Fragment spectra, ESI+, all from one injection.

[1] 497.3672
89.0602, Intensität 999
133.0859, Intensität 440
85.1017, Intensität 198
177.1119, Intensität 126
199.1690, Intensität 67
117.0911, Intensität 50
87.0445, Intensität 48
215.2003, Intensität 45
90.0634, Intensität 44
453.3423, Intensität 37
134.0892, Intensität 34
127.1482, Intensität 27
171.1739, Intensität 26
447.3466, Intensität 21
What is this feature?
C25H53O9+; most likely C25H52O9 as [M+H]+. No structure assigned. (p = 0.98). Elutes at 304 s.
Chance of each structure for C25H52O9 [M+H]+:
  47% CCCCCCCCCOCCOCCOCCOCCOCCOCCOCCOCCO
  53% none of these
Peak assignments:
  85.1017 = C6H13+
  87.0445 = C4H7O2+
  89.0602 = C4H9O2+
  117.0911 = C6H13O2+
  133.0859 = C6H13O3+
  177.1119 = C8H17O4+
  199.1690 = C12H23O2+
  215.2003 = C13H27O2+

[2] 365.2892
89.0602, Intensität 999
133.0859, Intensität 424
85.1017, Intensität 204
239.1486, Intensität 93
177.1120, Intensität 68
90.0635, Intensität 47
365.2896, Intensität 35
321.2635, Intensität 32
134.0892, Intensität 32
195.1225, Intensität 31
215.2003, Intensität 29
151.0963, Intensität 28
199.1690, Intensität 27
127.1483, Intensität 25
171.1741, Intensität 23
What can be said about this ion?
C19H41O6+; most likely C19H40O6 as [M+H]+. No structure assigned. (p = 0.99). Elutes at 304 s.
Chance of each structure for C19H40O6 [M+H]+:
  44% 3,6,9,12,15-Pentaoxatetracosan-1-ol, CCCCCCCCCOCCOCCOCCOCCOCCO
  6% CCCCCC(C)CCOCCOCCOCCOCCOCCO
  4% CCCCCCC(C)COCCOCCOCCOCCOCCO
  4% CC(C)CCCCCCOCCOCCOCCOCCOCCO
  3% CCC(C)CCCCCOCCOCCOCCOCCOCCO
  39% none of these
Peak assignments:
  85.1017 = C6H13+
  89.0602 = C4H9O2+
  133.0859 = C6H13O3+
  177.1120 = C8H17O4+
  239.1486 = C10H23O6+
  365.2896 = C19H41O6+ precursor

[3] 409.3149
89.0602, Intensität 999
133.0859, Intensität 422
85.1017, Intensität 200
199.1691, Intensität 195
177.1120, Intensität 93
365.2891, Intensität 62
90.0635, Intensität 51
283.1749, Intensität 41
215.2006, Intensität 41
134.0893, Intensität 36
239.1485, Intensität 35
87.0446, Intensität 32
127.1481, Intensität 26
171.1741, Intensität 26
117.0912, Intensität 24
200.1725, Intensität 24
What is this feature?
C21H45O7+; most likely C21H44O7 as [M+H]+. No structure assigned. (p = 0.99). Elutes at 305 s.
Chance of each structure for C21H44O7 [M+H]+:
  49% CCCCCCCCCOCCOCCOCCOCCOCCOCCO
  51% none of these
Peak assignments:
  85.1017 = C6H13+
  89.0602 = C4H9O2+
  133.0859 = C6H13O3+
  177.1120 = C8H17O4+
  199.1691 = C12H23O2+
  215.2006 = C13H27O2+
  283.1749 = C12H27O7+
  365.2891 = C19H41O6+ (C2H4O lost)

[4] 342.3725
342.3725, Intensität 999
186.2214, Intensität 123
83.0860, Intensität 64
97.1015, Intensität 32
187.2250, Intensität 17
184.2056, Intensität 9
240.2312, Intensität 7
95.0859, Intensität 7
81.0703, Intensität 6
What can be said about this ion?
The ion is C22H48NO+. (p = 1.00). Elutes at 307 s.
Peak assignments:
  81.0703 = C6H9+
  83.0860 = C6H11+
  95.0859 = C7H11+
  97.1015 = C7H13+
  184.2056 = C12H26N+
  186.2214 = C12H28N+
  342.3725 = C22H48NO+ precursor

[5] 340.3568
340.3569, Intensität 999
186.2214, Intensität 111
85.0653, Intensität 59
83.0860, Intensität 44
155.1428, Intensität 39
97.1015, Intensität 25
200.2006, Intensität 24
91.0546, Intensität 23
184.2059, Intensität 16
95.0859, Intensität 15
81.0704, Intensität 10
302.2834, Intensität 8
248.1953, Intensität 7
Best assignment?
C22H46NO+; most likely C22H46NO as [M]+. No structure assigned. (p = 0.88). Elutes at 309 s.
Chance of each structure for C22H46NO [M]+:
  19% CCCCCCCCCC[N+](C)(C)CCCCCCCCC(C)=O (in silico)
  81% none of these
Peak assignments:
  81.0704 = C6H9+
  83.0860 = C6H11+
  85.0653 = C5H9O+
  95.0859 = C7H11+
  97.1015 = C7H13+
  155.1428 = C10H19O+
  184.2059 = C12H26N+
  186.2214 = C12H28N+
  200.2006 = C12H26NO+
  340.3569 = C22H46NO+ precursor

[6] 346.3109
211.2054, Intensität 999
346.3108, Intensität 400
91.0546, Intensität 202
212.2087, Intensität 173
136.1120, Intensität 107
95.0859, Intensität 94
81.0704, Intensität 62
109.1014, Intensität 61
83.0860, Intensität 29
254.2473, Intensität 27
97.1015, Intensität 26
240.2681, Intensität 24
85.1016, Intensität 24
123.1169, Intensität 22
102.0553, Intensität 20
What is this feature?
C23H40NO+; most likely C23H40NO as [M]+. No structure assigned. (p = 0.98). Elutes at 309 s.
Chance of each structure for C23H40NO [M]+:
  17% CCCCCCCCCCC(=O)CCC[N+](C)(C)Cc1ccccc1 (in silico)
  83% none of these
Peak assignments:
  81.0704 = C6H9+
  91.0546 = C7H7+
  95.0859 = C7H11+
  109.1014 = C8H13+
  136.1120 = C9H14N+
  211.2054 = C14H27O+
  346.3108 = C23H40NO+ precursor

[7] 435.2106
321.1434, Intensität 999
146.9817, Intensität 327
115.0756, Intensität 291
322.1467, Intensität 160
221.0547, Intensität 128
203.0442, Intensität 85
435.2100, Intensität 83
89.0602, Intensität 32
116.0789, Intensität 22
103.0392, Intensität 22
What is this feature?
C18H37NaO8P+; most likely C18H37O8P as [M+Na]+. No structure assigned. (p = 0.97). Elutes at 312 s.
Chance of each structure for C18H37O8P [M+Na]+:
  11% bis(2-butoxyethyl) 2-(4-oxobutoxy)ethyl phosphate, CCCCOCCOP(=O)(OCCOCCCC)OCCOCCCC=O
  8% CCCCOCCOP(=O)(OCCOCCCC)OCCOC(=O)CCC (in silico)
  3% CCCCOCCOP(=O)(OCCOCCCC)OCCOC(=O)C(C)C (in silico)
  78% none of these
Peak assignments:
  115.0756 = C6H11O2+
  146.9817 = C2H5NaO4P+
  203.0442 = C6H13NaO4P+
  221.0547 = C6H15NaO5P+
  321.1434 = C12H27NaO6P+
  435.2100 = C18H37NaO8P+ precursor

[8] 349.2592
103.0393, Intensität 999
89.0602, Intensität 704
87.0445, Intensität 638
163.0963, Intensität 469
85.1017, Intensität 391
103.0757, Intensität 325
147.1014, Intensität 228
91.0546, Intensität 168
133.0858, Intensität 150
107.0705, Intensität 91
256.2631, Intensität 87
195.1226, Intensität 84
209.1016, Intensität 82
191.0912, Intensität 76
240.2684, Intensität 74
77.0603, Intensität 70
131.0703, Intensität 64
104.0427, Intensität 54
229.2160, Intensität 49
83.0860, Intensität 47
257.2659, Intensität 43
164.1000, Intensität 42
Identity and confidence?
C18H37O6+; most likely C18H36O6 as [M+H]+. No structure assigned. (p = 0.99). Elutes at 317 s.
Chance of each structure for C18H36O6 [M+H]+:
  12% 2-[2-[2-(2-decoxyethoxy)ethoxy]ethoxy]acetic acid, CCCCCCCCCCOCCOCCOCCOCC(=O)O
  88% none of these
Peak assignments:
  77.0603 = C3H9O2+
  83.0860 = C6H11+
  85.1017 = C6H13+
  87.0445 = C4H7O2+
  89.0602 = C4H9O2+
  91.0546 = C7H7+
  103.0393 = C4H7O3+
  103.0757 = C5H11O2+
  107.0705 = C4H11O3+
  131.0703 = C6H11O3+
  133.0858 = C6H13O3+
  147.1014 = C7H15O3+
  163.0963 = C7H15O4+
  191.0912 = C8H15O5+
  195.1226 = C8H19O5+
  209.1016 = C8H17O6+
  229.2160 = C14H29O2+

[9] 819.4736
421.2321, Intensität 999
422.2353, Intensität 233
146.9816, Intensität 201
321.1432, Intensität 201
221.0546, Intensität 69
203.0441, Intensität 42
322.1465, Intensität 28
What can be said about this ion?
The ion is C36H78NaO14P2+. Class: Organic phosphoric acids and derivatives. (p = 0.99). Elutes at 320 s.
Peak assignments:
  221.0546 = C6H15NaO5P+
  321.1432 = C12H27NaO6P+
  421.2321 = C18H39NaO7P+

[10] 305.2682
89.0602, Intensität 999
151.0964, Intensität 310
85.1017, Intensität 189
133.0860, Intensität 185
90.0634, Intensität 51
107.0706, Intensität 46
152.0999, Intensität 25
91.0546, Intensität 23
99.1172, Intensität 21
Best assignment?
The ion is C17H37O4+. Class: Organooxygen compounds. (p = 1.00). Elutes at 325 s.
Peak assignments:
  85.1017 = C6H13+
  107.0706 = C4H11O3+
  151.0964 = C6H15O4+

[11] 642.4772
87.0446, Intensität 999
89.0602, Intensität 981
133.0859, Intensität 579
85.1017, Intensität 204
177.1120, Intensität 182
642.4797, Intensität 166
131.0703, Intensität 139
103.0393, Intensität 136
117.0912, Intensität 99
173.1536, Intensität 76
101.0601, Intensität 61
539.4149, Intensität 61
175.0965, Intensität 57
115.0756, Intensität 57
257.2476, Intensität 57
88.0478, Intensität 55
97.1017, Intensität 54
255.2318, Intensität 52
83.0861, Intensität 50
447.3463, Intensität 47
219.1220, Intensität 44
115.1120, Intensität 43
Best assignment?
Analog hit: Polidocanol | CCCCCCCCCCCCOCCOCCOCCOCCOCCOCCOCCOCCOCCO | [M+NH4]+ | delta +42.0106 | +C2H2O. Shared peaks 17, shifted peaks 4. That gives C32H64O11 ([M+NH4]+). The scaffold is a hypothesis. Elutes at 341 s.
Peak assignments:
  83.0861 = C6H11+
  85.1017 = C6H13+
  87.0446 = C4H7O2+
  89.0602 = C4H9O2+
  97.1017 = C7H13+
  115.0756 = C6H11O2+
  117.0912 = C6H13O2+
  131.0703 = C6H11O3+
  133.0859 = C6H13O3+
  175.0965 = C8H15O4+
  177.1120 = C8H17O4+
  219.1220 = C10H19O5+
  255.2318 = C16H31O2+
  257.2476 = C16H33O2+
  642.4797 = C32H68NO11+ precursor

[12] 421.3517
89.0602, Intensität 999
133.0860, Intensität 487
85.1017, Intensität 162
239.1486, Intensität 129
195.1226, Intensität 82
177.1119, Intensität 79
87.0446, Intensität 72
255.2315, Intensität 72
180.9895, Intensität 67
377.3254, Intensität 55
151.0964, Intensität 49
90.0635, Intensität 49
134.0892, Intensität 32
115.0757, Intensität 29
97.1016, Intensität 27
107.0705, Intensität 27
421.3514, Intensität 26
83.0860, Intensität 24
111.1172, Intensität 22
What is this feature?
Level 3: related to the [M+H]+ ion of Laureth-5, CCCCCCCCCCCCOCCOCCOCCOCCOCCO, with +CH2 (+14.0157 Da). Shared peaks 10, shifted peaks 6. So [M+H]+ of C23H48O6. The scaffold is a hypothesis. Elutes at 341 s.
Peak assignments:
  83.0860 = C6H11+
  85.1017 = C6H13+
  87.0446 = C4H7O2+
  97.1016 = C7H13+
  111.1172 = C8H15+
  151.0964 = C6H15O4+
  195.1226 = C8H19O5+
  239.1486 = C10H23O6+
  421.3514 = C23H49O6+ precursor

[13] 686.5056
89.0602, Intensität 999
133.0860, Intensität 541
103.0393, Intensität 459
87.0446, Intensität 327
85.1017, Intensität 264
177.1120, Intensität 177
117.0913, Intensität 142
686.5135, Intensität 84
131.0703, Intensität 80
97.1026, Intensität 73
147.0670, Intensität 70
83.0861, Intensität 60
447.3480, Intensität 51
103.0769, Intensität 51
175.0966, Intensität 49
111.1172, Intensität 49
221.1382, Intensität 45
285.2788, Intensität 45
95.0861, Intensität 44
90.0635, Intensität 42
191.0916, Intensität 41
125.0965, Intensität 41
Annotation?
C34H72NO12+; most likely C34H68O12 as [M+NH4]+. No structure assigned. (p = 0.93). Elutes at 344 s.
Chance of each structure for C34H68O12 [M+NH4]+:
  43% CCCCCCCCCCCCCCOCCOCCOCCOCCOCCOCCOCCOCCOCCOCC(=O)O
  57% none of these
Peak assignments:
  83.0861 = C6H11+
  85.1017 = C6H13+
  87.0446 = C4H7O2+
  89.0602 = C4H9O2+
  95.0861 = C7H11+
  103.0393 = C4H7O3+
  111.1172 = C8H15+
  117.0913 = C6H13O2+
  125.0965 = C8H13O+
  131.0703 = C6H11O3+
  133.0860 = C6H13O3+
  175.0966 = C8H15O4+
  177.1120 = C8H17O4+
  191.0916 = C8H15O5+
  221.1382 = C10H21O5+
  285.2788 = C18H37O2+
  686.5135 = C34H72NO12+ precursor

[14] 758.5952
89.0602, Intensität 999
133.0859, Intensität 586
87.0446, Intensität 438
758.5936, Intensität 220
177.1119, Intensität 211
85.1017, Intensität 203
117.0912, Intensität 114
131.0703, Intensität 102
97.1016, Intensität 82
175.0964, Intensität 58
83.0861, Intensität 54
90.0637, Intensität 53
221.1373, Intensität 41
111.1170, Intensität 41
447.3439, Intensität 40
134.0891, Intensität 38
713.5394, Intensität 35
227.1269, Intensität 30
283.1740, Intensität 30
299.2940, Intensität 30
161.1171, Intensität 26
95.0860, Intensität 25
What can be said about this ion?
C39H84NO12+; most likely C39H80O12 as [M+NH4]+. No structure assigned. Class: Organooxygen compounds. (p = 0.95). Elutes at 352 s.
Chance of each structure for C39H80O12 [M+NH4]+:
  8% CCCCCCCCCCCCOCC(C)OCC(C)OCC(C)OCC(C)OCC(C)OCCOCCOCCOCCOCCOCCO
  4% CCCCCCCCCCCCCCCCCOCCOCCOCCOCCOCCOCCOCCOCCOCCOCCOCCO
  88% none of these
Peak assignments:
  83.0861 = C6H11+
  85.1017 = C6H13+
  87.0446 = C4H7O2+
  89.0602 = C4H9O2+
  97.1016 = C7H13+
  111.1170 = C8H15+
  117.0912 = C6H13O2+
  131.0703 = C6H11O3+
  133.0859 = C6H13O3+
  175.0964 = C8H15O4+
  177.1119 = C8H17O4+
  758.5936 = C39H84NO12+ precursor

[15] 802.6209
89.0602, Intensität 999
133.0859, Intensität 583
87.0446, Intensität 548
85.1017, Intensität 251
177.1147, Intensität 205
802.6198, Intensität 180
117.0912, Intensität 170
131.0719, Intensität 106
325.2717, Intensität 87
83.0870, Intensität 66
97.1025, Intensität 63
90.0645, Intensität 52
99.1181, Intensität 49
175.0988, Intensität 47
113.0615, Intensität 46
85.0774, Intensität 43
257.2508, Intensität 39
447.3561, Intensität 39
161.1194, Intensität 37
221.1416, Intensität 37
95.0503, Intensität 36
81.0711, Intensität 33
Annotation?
The ion is C41H88NO13+. Class: Organooxygen compounds. (p = 0.97). Elutes at 353 s.
Peak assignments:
  85.1017 = C6H13+
  87.0446 = C4H7O2+
  89.0602 = C4H9O2+
  117.0912 = C6H13O2+
  133.0859 = C6H13O3+
  177.1147 = C11H15NO+•
  802.6198 = C41H88NO13+ precursor

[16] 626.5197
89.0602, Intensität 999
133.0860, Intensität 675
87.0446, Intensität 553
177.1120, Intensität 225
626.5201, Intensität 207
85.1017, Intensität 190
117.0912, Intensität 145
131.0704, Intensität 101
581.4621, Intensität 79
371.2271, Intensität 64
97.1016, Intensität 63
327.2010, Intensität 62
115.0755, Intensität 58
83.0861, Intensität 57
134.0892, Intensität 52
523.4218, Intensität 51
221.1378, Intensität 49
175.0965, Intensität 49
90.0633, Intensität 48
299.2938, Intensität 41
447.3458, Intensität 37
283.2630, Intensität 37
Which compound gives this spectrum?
C33H72NO9+; most likely C33H68O9 as [M+NH4]+. No structure assigned. (p = 0.98). Elutes at 353 s.
Chance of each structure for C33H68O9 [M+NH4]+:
  44% CCCCCCCCCCCCCCCCCOCCOCCOCCOCCOCCOCCOCCOCCO
  3% CCCCCCCCCCCCCCCOCCOCCOCCOCCOCCOCCOCCOCCOCC
  53% none of these
Peak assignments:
  83.0861 = C6H11+
  85.1017 = C6H13+
  87.0446 = C4H7O2+
  97.1016 = C7H13+
  115.0755 = C6H11O2+
  117.0912 = C6H13O2+
  131.0704 = C6H11O3+
  175.0965 = C8H15O4+
  299.2938 = C19H39O2+
  327.2010 = C14H31O8+
  371.2271 = C16H35O9+
  523.4218 = C28H59O8+
  581.4621 = C31H65O9+ (C2H7N lost)
  626.5201 = C33H72NO9+ precursor

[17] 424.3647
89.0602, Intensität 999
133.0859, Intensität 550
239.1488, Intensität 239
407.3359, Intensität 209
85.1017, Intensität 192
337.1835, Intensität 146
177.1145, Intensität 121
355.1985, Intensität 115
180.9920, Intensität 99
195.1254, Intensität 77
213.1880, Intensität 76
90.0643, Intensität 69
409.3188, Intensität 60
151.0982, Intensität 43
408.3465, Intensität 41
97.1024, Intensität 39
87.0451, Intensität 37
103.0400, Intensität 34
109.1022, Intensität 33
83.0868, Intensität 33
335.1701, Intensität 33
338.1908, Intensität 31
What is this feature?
[M+NH4]+ of C22H46O6: Laureth-5, CCCCCCCCCCCCOCCOCCOCCOCCOCCO, or an isomer much like it. (p = 0.91). Elutes at 372 s.
Chance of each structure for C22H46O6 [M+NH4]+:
  39% Laureth-5, CCCCCCCCCCCCOCCOCCOCCOCCOCCO
  61% none of these
Peak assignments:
  85.1017 = C6H13+
  239.1488 = C10H23O6+
  407.3359 = C22H47O6+ (NH3 lost)

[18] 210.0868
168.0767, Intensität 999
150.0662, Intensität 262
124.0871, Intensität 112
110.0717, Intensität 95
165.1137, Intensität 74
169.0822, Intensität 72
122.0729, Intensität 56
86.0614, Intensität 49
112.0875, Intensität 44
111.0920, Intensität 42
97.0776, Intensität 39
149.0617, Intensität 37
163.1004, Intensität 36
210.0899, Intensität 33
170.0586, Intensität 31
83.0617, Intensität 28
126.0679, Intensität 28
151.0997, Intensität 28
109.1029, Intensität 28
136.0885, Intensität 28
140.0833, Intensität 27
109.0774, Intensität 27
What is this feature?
Best ion formula, uncertain: C9H12N3O3+. (p = 0.85). Elutes at 405 s.
Peak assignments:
  110.0717 = C5H8N3+
  111.0920 = C6H11N2+ (C3HNO3 lost)
  112.0875 = C5H10N3+ (C4H2O3 lost)
  124.0871 = C6H10N3+ (C3H2O3 lost)
  150.0662 = C7H8N3O+ (C2H4O2 lost)
  168.0767 = C7H10N3O2+ (C2H2O lost)
  210.0899 = C9H12N3O3+ precursor

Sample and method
Listed for the study as a whole: Homo sapiens, environmental samples
Acquired on: Orbitrap (Q-Exactive)
Preparation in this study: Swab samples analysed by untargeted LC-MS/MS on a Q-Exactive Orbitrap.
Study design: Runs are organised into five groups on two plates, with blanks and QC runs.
Sample: material: swab
